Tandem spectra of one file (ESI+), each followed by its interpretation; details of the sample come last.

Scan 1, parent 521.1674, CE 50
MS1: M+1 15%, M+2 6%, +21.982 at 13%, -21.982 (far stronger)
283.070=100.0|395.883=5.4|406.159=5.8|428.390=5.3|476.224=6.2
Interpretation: Unassigned. Observed at 590 s.

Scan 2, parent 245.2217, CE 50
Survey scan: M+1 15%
57.079=3.2|58.065=3.7|65.959=3.0|70.975=2.9|84.081=6.2 [C5H10N+ (loss of C8H19NO2)]|102.091=100.0 [C5H12NO+ (loss of C8H17NO)]|128.107=12.4 [C7H14NO+ (loss of C6H15NO)]|197.069=2.8|
245.223=21.6 [precursor]
Interpretation: Ion formula C13H29N2O2+; adduct and structure open. Confidence 0.97. Observed at 590 s.

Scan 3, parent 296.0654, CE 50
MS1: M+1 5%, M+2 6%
71.990=85.0|94.088=80.2|104.108=100.0 [C5H14NO+ (loss of C3H6KO5P)]|144.064=79.6 [C6H10NO3+ (loss of C2H10KO3P)]
Interpretation: Ion formula C8H20KNO6P+; adduct and structure open. This ion alone may not settle the call. Confidence 0.98. Observed at 611 s.

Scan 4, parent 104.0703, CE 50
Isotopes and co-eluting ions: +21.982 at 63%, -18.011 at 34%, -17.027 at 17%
58.065=99.0 [C3H8N+ (loss of CH2O2)]|60.081=80.1 [C3H10N+ (loss of CO2)]|77.921=46.7|86.060=58.1 [C4H8NO+ (loss of H2O)]|87.044=100.0 [C4H7O2+ (loss of NH3)]|104.071=60.5 [precursor]
Interpretation: Ion formula C4H10NO2+; adduct and structure open. Confidence 1.00. Observed at 619 s.
Chance of each structure: gamma-Butyrolactone, O=C1CCCO1 as [M+NH4]+ 30% | gamma-Aminobutyric acid, NCCCC(=O)O as [M+H]+ 4% | other 66%

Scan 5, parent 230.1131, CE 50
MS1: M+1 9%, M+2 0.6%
53.941=2.9|70.065=100.0 [C4H8N+ (loss of C5H8N2O4)]|85.870=2.7|168.880=2.6|213.087=3.8|230.113=4.9 [precursor]
Interpretation: Ion formula C9H16N3O4+; adduct and structure open. Confidence 0.98. Observed at 641 s.
Chance of each structure for C9H15N3O4 [M+H]+: Pro-Gly-Gly, O=C(O)CNC(=O)CNC(=O)C1CCCN1 28% | other 72%

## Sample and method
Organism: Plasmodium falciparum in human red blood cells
Mass spectrometer: Thermo Orbitrap Exploris 240
Material: red blood cells
Time: 8 h
Health: infected
Treatment: vehicle (DMSO)
Strain: PfD7-GFP
Sample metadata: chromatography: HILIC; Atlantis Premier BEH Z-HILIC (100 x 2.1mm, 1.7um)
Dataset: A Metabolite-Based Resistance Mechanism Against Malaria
